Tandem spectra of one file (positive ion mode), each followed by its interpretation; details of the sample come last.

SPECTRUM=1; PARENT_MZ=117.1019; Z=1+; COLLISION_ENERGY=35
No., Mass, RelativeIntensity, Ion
1, 55.0539, 6, C4H7+
2, 56.0492, 18, C3H6N+
3, 57.0570, 3, 
4, 57.0696, 18, C4H9+
5, 70.0648, 8, C4H8N+
6, 72.0804, 100, C4H10N+
7, 83.0487, 2, 
8, 100.0753, 55, C5H10NO+
9, 100.1116, 6, 
Result: The ion is C5H13N2O+. Estimated probability 1.00. Elutes at 8.7 min.
Candidates for C5H12N2O [M+H]+, with the chance of each: 13% N-(4-aminobutyl)formamide, NCCCCNC=O (in silico); 87% none of these

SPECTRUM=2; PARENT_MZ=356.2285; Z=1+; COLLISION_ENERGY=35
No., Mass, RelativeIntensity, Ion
1, 68.9264, 13, 
2, 74.9186, 14, 
3, 86.0962, 32, C5H12N+
4, 90.9763, 23, 
5, 98.0596, 39, C5H8NO+
6, 107.9146, 15, 
7, 126.0544, 32, C6H8NO2+
8, 160.1442, 52, C7H18N3O+
9, 165.8579, 14, 
10, 169.0968, 22, C8H13N2O2+
11, 228.7803, 16, 
12, 248.7590, 14, 
13, 263.7382, 14, 
14, 290.9151, 17, 
15, 304.2535, 14, 
16, 332.8559, 15, 
17, 356.2291, 100, C16H30N5O4+ (precursor)
Result: The ion is C16H30N5O4+. This ion alone may not settle the call. Estimated probability 0.92. Elutes at 8.7 min.

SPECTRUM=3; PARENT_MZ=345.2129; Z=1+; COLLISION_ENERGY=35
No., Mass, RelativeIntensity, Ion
1, 72.0805, 64, C4H10N+
2, 86.0961, 31, C5H12N+
3, 89.0594, 30, C4H9O2+
4, 104.8674, 21, 
5, 129.1018, 100, C6H13N2O+
6, 143.1174, 23, C7H15N2O+
7, 157.0964, 24, C7H13N2O2+
8, 189.1229, 56, C8H17N2O3+
9, 203.9964, 20, 
10, 243.1478, 21, 
11, 319.7036, 21, 
Result: C15H29N4O5+; most likely C15H28N4O5 as [M+H]+. No structure assigned. Estimated probability 0.92. Elutes at 8.4 min.
Candidates for C15H28N4O5 [M+H]+, with the chance of each: 10% CC(NC(=O)C(NC(=O)C(NC(=O)CN)C(C)C)C(C)C)C(=O)O (in silico); 90% none of these

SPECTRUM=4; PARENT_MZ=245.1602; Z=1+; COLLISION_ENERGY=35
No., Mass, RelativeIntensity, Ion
1, 68.9730, 13, 
2, 70.0648, 64, C4H8N+
3, 71.0600, 55, C3H7N2+
4, 72.0804, 91, C4H10N+
5, 90.1061, 14, 
6, 101.0707, 15, C4H9N2O+
7, 115.0862, 44, C5H11N2O+
8, 116.0701, 39, C5H10NO2+
9, 129.0656, 18, C5H9N2O2+
10, 157.0969, 23, C7H13N2O2+
11, 158.0805, 46, C7H12NO3+
12, 165.1679, 17, 
13, 165.1786, 15, 
14, 172.1075, 17, C7H14N3O2+
15, 175.1073, 22, C7H15N2O3+
16, 203.1501, 18, C8H19N4O2+
17, 245.1601, 100, C10H21N4O3+ (precursor)
Result: C10H21N4O3+; most likely C10H20N4O3 as [M+H]+. No structure assigned. Class: Carboxylic acids and derivatives. Estimated probability 0.94. Elutes at 8.7 min.
Candidates for C10H20N4O3 [M+H]+, with the chance of each: 22% CN=C(NC)NCCCC(NC(C)=O)C(=O)O (in silico); 78% none of these

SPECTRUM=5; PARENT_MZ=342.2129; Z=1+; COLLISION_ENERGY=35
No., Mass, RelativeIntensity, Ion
1, 67.9291, 8, 
2, 70.0648, 100, C4H8N+
3, 72.0805, 7, C4H10N+
4, 100.9704, 6, 
5, 125.1647, 6, 
6, 127.0859, 24, C6H11N2O+
7, 141.1017, 17, C7H13N2O+
8, 155.0810, 35, C7H11N2O2+
9, 169.0967, 8, C8H13N2O2+
10, 186.1230, 29, C8H16N3O2+
11, 191.2102, 6, 
12, 226.1177, 13, C10H16N3O3+
13, 243.1448, 10, C10H19N4O3+
14, 278.9228, 6, 
15, 284.0902, 7, 
16, 297.1902, 11, C14H25N4O3+
17, 325.1864, 8, C15H25N4O4+
Result: C15H28N5O4+; most likely C15H27N5O4 as [M+H]+. No structure assigned. Class: Polypeptides. Estimated probability 0.99. Elutes at 8.7 min.

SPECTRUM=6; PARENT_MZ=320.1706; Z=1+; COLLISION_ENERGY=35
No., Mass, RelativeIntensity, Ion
1, 98.0596, 21, C5H8NO+
2, 105.9063, 7, 
3, 107.0484, 9, C7H7O+
4, 135.9201, 7, 
5, 136.0752, 8, C8H10NO+
6, 142.9276, 8, 
7, 216.1013, 19, C13H14NO2+
8, 232.0853, 8, 
9, 233.1276, 37, C13H17N2O2+
10, 261.1224, 81, C14H17N2O3+
11, 320.1707, 100, C15H22N5O3+ (precursor)
Result: C15H22N5O3+; most likely C15H21N5O3 as [M+H]+. No structure assigned. Estimated probability 0.98. Elutes at 8.7 min.
Candidates for C15H21N5O3 [M+H]+, with the chance of each: 45% N=C(N)NCCCC1NC(=O)C(Cc2ccc(O)cc2)NC1=O; 55% none of these

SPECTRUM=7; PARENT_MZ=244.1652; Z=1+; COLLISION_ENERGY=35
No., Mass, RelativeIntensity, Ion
1, 86.0597, 87, C4H8NO+
2, 86.0960, 20, C5H12N+
3, 119.9828, 8, 
4, 131.0810, 100, C5H11N2O2+
5, 142.0495, 8, C6H8NO3+
6, 145.0965, 11, C6H13N2O2+
7, 222.2333, 6, 
8, 244.1649, 12, C11H22N3O3+ (precursor)
Result: C11H22N3O3+; most likely C11H21N3O3 as [M+H]+. No structure assigned. Class: Carboxylic acids and derivatives. Estimated probability 0.98. Elutes at 8.5 min.
Candidates for C11H21N3O3 [M+H]+, with the chance of each: 7% CCC(C)C(N)C(=O)N1CC(O)CC1C(N)=O; 3% CC(C)CC(N)C(=O)N1CC(O)CC1C(N)=O (in silico); 90% none of these

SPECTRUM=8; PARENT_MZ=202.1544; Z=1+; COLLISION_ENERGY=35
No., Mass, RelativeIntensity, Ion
1, 58.0648, 5, C3H8N+
2, 72.0803, 7, C4H10N+
3, 84.0803, 3, 
4, 86.0596, 9, C4H8NO+
5, 103.0861, 3, 
6, 144.1013, 100, C7H14NO2+
7, 202.1536, 2, C9H20N3O2+ (precursor)
Result: The ion is C9H20N3O2+. Estimated probability 0.99. Elutes at 8.4 min.

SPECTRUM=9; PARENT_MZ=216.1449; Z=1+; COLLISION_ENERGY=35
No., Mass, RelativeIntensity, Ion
1, 56.0366, 10, 
2, 68.0490, 14, C4H6N+
3, 70.0648, 100, C4H8N+
4, 71.0488, 46, C4H7O+
5, 86.0597, 63, C4H8NO+
6, 98.0598, 26, C5H8NO+
7, 112.0752, 53, C6H10NO+
8, 115.0862, 20, C5H11N2O+
9, 128.1175, 20, C6H14N3+
10, 129.1017, 47, C6H13N2O+
11, 155.0412, 10, 
12, 157.0966, 55, C7H13N2O2+
13, 162.8706, 12, 
14, 171.1234, 54, C7H15N4O+
15, 185.1025, 23, C7H13N4O2+
16, 189.8590, 11, 
17, 216.1449, 70, C8H18N5O2+ (precursor)
Result: C8H18N5O2+; most likely C8H17N5O2 as [M+H]+. No structure assigned. Class: Carboxylic acids and derivatives. Estimated probability 0.99. Elutes at 8.4 min.
Candidates for C8H17N5O2 [M+H]+, with the chance of each: 12% CNC(=O)C(CCCNC(=N)N)NC=O (in silico); 11% 2-acetamido-5-(diaminomethylideneamino)pentanamide, CC(=O)NC(CCCN=C(N)N)C(N)=O; 77% none of these

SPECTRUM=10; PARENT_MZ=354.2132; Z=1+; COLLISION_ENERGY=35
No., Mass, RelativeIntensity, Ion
1, 70.0648, 61, C4H8N+
2, 70.9695, 5, 
3, 72.0805, 18, C4H10N+
4, 83.9883, 6, 
5, 87.0436, 15, C4H7O2+
6, 90.0527, 6, 
7, 127.0860, 53, C6H11N2O+
8, 129.1017, 100, C6H13N2O+
9, 130.9097, 6, 
10, 138.9749, 6, 
11, 145.0130, 6, 
12, 155.0809, 25, C7H11N2O2+
13, 179.7856, 6, 
14, 208.1063, 9, C10H14N3O2+
15, 226.1176, 13, C10H16N3O3+
16, 258.8940, 7, 
17, 283.1397, 15, C12H19N4O4+
18, 354.2132, 23, C16H28N5O4+ (precursor)
Result: C16H28N5O4+; most likely C16H27N5O4 as [M+H]+. No structure assigned. Estimated probability 0.93. Elutes at 8.5 min.
Candidates for C16H27N5O4 [M+H]+, with the chance of each: 9% CC(NC(=O)C1CCCN1C(=O)CN)C(=O)NCC(=O)N1CCCC1 (in silico); 3% CNC(=O)C1CCCN1C(=O)C(C)NC(=O)C1CCCN1C(=O)CN (in silico); 88% none of these

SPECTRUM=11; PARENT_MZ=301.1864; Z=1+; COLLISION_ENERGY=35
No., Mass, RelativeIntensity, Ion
1, 86.0597, 100, C4H8NO+
2, 86.0962, 30, C5H12N+
3, 143.0810, 40, C6H11N2O2+
4, 171.0762, 47, C7H11N2O3+
5, 189.0390, 24, 
6, 199.8555, 25, 
7, 281.1117, 23, 
8, 284.1582, 28, 
Result: C13H25N4O4+; most likely C13H24N4O4 as [M+H]+. No structure assigned. Class: Carboxylic acids and derivatives. Estimated probability 0.95. Elutes at 8.4 min.

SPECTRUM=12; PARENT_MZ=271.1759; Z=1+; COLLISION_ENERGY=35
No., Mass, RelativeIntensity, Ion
1, 70.0647, 88, C4H8N+
2, 72.0804, 38, C4H10N+
3, 76.9996, 5, 
4, 78.1057, 5, 
5, 90.9097, 6, 
6, 115.0860, 8, C5H11N2O+
7, 121.1482, 6, 
8, 127.0861, 77, C6H11N2O+
9, 129.1017, 100, C6H13N2O+
10, 141.1034, 8, 
11, 143.0809, 6, C6H11N2O2+
12, 143.1172, 19, C7H15N2O+
13, 155.0809, 65, C7H11N2O2+
14, 200.1389, 9, C9H18N3O2+
15, 226.1542, 8, C11H20N3O2+
16, 238.8146, 6, 
17, 254.1477, 7, 
Result: C12H23N4O3+; most likely C12H22N4O3 as [M+H]+. No structure assigned. Estimated probability 0.87. Elutes at 8.5 min.
Candidates for C12H22N4O3 [M+H]+, with the chance of each: 9% CC(C)C(NC(=O)CNC(=O)C1CCCN1)C(N)=O (in silico); 6% CC(C)C(NC(=O)C1CCCN1C(=O)CN)C(N)=O (in silico); 85% none of these

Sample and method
Sample origin: Homo sapiens
Instrument: Obitrap ID-X Tribrid
Time: 2-10 days (fresh, pre-placement)
Decomposition stage: Fresh
Method: HILIC, positive ESI, metabolomics
Clinical group: deceased body donor
Material: tibial bone
Dataset: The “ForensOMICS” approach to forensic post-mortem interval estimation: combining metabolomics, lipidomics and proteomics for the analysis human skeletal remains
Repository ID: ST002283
